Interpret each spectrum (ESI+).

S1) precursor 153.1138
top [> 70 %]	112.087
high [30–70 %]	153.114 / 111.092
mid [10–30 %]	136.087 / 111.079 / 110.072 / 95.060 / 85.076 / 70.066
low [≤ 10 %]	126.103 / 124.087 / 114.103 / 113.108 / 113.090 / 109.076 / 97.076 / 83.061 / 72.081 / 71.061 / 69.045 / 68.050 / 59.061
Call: The ion is C7H13N4+. Eluted at 430 s.
Peak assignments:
- 59.061: C2H7N2+ loss of C5H6N2
- 68.050: C4H6N+ loss of C3H7N3
- 69.045: C3H5N2+ loss of C4H8N2
- 70.066: C4H8N+ loss of C3H5N3
- 71.061: C3H7N2+ loss of C4H6N2
- 72.081: C4H10N+ loss of C3H3N3
- 83.061: C4H7N2+ loss of C3H6N2
- 85.076: C4H9N2+ loss of C3H4N2
- 95.060: C5H7N2+ loss of C2H6N2
- 97.076: C5H9N2+ loss of C2H4N2
- 109.076: C6H9N2+ loss of CH4N2
- 110.072: C5H8N3+ loss of C2H5N
- 111.092: C6H11N2+ loss of CH2N2
- 112.087: C5H10N3+ loss of C2H3N
- 113.108: C6H13N2+ loss of CN2
- 114.103: C5H12N3+ loss of C2HN
- 126.103: C6H12N3+ loss of HCN
- 136.087: C7H10N3+ loss of NH3
- 153.114: C7H13N4+ (precursor)

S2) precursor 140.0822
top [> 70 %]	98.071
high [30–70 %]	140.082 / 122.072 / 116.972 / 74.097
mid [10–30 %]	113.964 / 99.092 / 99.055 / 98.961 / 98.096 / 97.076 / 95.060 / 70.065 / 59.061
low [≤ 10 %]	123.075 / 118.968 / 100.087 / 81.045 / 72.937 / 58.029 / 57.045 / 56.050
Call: Ion C6H10N3O+, likely [M+H]+ of C6H9N3O; structure open. Eluted at 418 s.
Peak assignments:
- 56.050: C3H6N+ loss of C3H4N2O
- 57.045: C2H5N2+ loss of C4H5NO
- 58.029: C2H4NO+ loss of C4H6N2
- 59.061: C2H7N2+ loss of C4H3NO
- 70.065: C4H8N+ loss of C2H2N2O
- 81.045: C4H5N2+ loss of C2H5NO
- 95.060: C5H7N2+ loss of CH3NO
- 97.076: C5H9N2+ loss of HNCO
- 98.071: C4H8N3+ loss of C2H2O
- 99.055: C4H7N2O+ loss of C2H3N
- 122.072: C6H8N3+ loss of H2O
- 140.082: C6H10N3O+ (precursor)

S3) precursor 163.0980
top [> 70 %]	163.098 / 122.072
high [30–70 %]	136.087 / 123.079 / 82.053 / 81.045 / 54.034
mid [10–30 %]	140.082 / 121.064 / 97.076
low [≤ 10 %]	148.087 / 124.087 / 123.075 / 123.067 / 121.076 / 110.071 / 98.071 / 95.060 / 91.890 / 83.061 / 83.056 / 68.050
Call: The ion is C8H11N4+. Eluted at 433 s.
Peak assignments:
- 54.034: C3H4N+
- 68.050: C4H6N+ loss of C4H5N3
- 81.045: C4H5N2+ loss of C4H6N2
- 83.061: C4H7N2+ loss of C4H4N2
- 95.060: C5H7N2+ loss of C3H4N2
- 97.076: C5H9N2+ loss of C3H2N2
- 110.071: C5H8N3+ loss of C3H3N
- 121.064: C6H7N3+•
- 121.076: C7H9N2+ loss of CH2N2
- 122.072: C6H8N3+ loss of C2H3N
- 123.067: C5H7N4+ loss of C3H4
- 123.079: C6H9N3+•
- 124.087: C6H10N3+ loss of C2HN
- 136.087: C7H10N3+ loss of HCN
- 163.098: C8H11N4+ (precursor)

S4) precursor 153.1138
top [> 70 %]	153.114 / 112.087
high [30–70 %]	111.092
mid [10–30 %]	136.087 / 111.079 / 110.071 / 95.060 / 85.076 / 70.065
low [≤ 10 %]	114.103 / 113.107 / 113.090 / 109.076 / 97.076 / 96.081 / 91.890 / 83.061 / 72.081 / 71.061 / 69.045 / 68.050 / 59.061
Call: The ion is C7H13N4+. Eluted at 420 s.
Peak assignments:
- 59.061: C2H7N2+ loss of C5H6N2
- 68.050: C4H6N+ loss of C3H7N3
- 69.045: C3H5N2+ loss of C4H8N2
- 70.065: C4H8N+ loss of C3H5N3
- 71.061: C3H7N2+ loss of C4H6N2
- 72.081: C4H10N+ loss of C3H3N3
- 83.061: C4H7N2+ loss of C3H6N2
- 85.076: C4H9N2+ loss of C3H4N2
- 95.060: C5H7N2+ loss of C2H6N2
- 96.081: C6H10N+ loss of CH3N3
- 97.076: C5H9N2+ loss of C2H4N2
- 109.076: C6H9N2+ loss of CH4N2
- 110.071: C5H8N3+ loss of C2H5N
- 111.092: C6H11N2+ loss of CH2N2
- 112.087: C5H10N3+ loss of C2H3N
- 113.107: C6H13N2+ loss of CN2
- 114.103: C5H12N3+ loss of C2HN
- 136.087: C7H10N3+ loss of NH3
- 153.114: C7H13N4+ (precursor)

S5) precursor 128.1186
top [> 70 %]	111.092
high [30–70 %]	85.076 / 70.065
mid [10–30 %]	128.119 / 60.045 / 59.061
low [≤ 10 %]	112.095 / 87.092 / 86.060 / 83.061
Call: The ion is C6H14N3+. Eluted at 422 s.
Peak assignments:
- 59.061: C2H7N2+ loss of C4H7N
- 70.065: C4H8N+ loss of C2H6N2
- 83.061: C4H7N2+ loss of C2H7N
- 85.076: C4H9N2+ loss of C2H5N
- 111.092: C6H11N2+ loss of NH3
- 128.119: C6H14N3+ (precursor)
Ranked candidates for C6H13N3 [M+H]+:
- 10% 2-(2-methyl-4,5-dihydroimidazol-1-yl)ethanamine, CC1=NCCN1CCN
- 90% not listed

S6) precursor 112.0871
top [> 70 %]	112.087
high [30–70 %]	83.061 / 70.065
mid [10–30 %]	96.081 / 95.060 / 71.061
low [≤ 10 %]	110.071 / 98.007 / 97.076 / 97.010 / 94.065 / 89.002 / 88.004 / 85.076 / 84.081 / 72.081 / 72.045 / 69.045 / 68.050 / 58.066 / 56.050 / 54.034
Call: The ion is C5H10N3+. Eluted at 433 s.
Peak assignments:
- 54.034: C3H4N+ loss of C2H6N2
- 56.050: C3H6N+ loss of C2H4N2
- 58.066: C3H8N+ loss of C2H2N2
- 68.050: C4H6N+ loss of CH4N2
- 69.045: C3H5N2+ loss of C2H5N
- 70.065: C4H8N+ loss of CH2N2
- 71.061: C3H7N2+ loss of C2H3N
- 72.081: C4H10N+ loss of CN2
- 83.061: C4H7N2+ loss of CH3N
- 85.076: C4H9N2+ loss of HCN
- 95.060: C5H7N2+ loss of NH3
- 112.087: C5H10N3+ (precursor)

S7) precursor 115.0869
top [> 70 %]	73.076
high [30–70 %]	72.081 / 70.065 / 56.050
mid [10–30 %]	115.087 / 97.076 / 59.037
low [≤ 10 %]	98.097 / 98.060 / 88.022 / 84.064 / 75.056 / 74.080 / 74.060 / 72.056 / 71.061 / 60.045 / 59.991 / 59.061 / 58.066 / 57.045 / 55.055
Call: Ion C5H11N2O+, likely [M+H]+ of C5H10N2O; structure open. Eluted at 429 s.
Peak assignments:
- 55.055: C4H7+ loss of CH4N2O
- 56.050: C3H6N+ loss of C2H5NO
- 58.066: C3H8N+ loss of C2H3NO
- 59.061: C2H7N2+ loss of C3H4O
- 60.045: C2H6NO+ loss of C3H5N
- 70.065: C4H8N+ loss of CH3NO
- 71.061: C3H7N2+ loss of C2H4O
- 72.081: C4H10N+ loss of HNCO
- 73.076: C3H9N2+ loss of C2H2O
- 74.060: C3H8NO+ loss of C2H3N
- 75.056: C2H7N2O+ loss of C3H4
- 97.076: C5H9N2+ loss of H2O
- 115.087: C5H11N2O+ (precursor)
Ranked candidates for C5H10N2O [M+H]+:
- 8% N'-prop-1-en-2-ylacetohydrazide, C=C(C)NNC(C)=O
- 6% N'-[(E)-prop-1-enyl]acetohydrazide, CC=CNNC(C)=O
- 86% not listed

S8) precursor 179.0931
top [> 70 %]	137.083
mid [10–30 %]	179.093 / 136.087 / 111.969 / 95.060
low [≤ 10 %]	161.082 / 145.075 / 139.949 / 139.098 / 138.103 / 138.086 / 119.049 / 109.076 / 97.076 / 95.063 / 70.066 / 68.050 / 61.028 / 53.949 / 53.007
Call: Ion formula probably C8H11N4O+. Eluted at 418 s.
Peak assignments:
- 68.050: C4H6N+
- 70.066: C4H8N+
- 95.060: C5H7N2+ loss of C3H4N2O
- 97.076: C5H9N2+ loss of C3H2N2O
- 109.076: C6H9N2+ loss of C2H2N2O
- 136.087: C7H10N3+ loss of HNCO
- 137.083: C6H9N4+ loss of C2H2O
- 161.082: C8H9N4+ loss of H2O
- 179.093: C8H11N4O+ (precursor)

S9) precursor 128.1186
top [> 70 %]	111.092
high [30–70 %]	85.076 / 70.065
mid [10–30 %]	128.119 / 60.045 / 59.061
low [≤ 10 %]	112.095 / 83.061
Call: The ion is C6H14N3+. Eluted at 432 s.
Peak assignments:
- 59.061: C2H7N2+ loss of C4H7N
- 70.065: C4H8N+ loss of C2H6N2
- 83.061: C4H7N2+ loss of C2H7N
- 85.076: C4H9N2+ loss of C2H5N
- 111.092: C6H11N2+ loss of NH3
- 128.119: C6H14N3+ (precursor)
Ranked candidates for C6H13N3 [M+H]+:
- 10% 2-(2-methyl-4,5-dihydroimidazol-1-yl)ethanamine, CC1=NCCN1CCN
- 90% not listed

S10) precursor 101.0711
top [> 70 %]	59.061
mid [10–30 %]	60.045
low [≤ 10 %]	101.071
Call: The ion is C4H9N2O+. Eluted at 425 s.
Peak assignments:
- 59.061: C2H7N2+ loss of C2H2O
- 60.045: C2H6NO+ loss of C2H3N
- 101.071: C4H9N2O+ (precursor)

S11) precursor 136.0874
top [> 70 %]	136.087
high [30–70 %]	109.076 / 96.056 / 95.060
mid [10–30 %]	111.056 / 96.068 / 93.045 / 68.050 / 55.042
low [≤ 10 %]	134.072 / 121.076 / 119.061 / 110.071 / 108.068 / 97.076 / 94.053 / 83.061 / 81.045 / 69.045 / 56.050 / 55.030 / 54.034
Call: The ion is C7H10N3+. Eluted at 435 s.
Peak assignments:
- 54.034: C3H4N+ loss of C4H6N2
- 55.030: C2H3N2+ loss of C5H7N
- 56.050: C3H6N+ loss of C4H4N2
- 68.050: C4H6N+ loss of C3H4N2
- 69.045: C3H5N2+ loss of C4H5N
- 81.045: C4H5N2+ loss of C3H5N
- 83.061: C4H7N2+ loss of C3H3N
- 93.045: C5H5N2+ loss of C2H5N
- 94.053: C5H6N2+•
- 95.060: C5H7N2+ loss of C2H3N
- 96.056: C4H6N3+ loss of C3H4
- 97.076: C5H9N2+ loss of C2HN
- 108.068: C6H8N2+•
- 109.076: C6H9N2+ loss of HCN
- 110.071: C5H8N3+ loss of C2H2
- 119.061: C7H7N2+ loss of NH3
- 136.087: C7H10N3+ (precursor)

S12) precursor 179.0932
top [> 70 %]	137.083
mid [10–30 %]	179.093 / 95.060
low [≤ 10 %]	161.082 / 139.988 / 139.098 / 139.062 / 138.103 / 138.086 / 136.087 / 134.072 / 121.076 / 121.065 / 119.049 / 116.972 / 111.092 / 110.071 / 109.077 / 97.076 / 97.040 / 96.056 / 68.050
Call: The ion is C8H11N4O+. Eluted at 428 s.
Peak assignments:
- 68.050: C4H6N+
- 95.060: C5H7N2+ loss of C3H4N2O
- 96.056: C4H6N3+ loss of C4H5NO
- 97.040: C4H5N2O+ loss of C4H6N2
- 97.076: C5H9N2+ loss of C3H2N2O
- 109.077: C6H9N2+ loss of C2H2N2O
- 110.071: C5H8N3+ loss of C3H3NO
- 111.092: C6H11N2+ loss of C2N2O
- 134.072: C7H8N3+ loss of CH3NO
- 136.087: C7H10N3+ loss of HNCO
- 137.083: C6H9N4+ loss of C2H2O
- 161.082: C8H9N4+ loss of H2O
- 179.093: C8H11N4O+ (precursor)
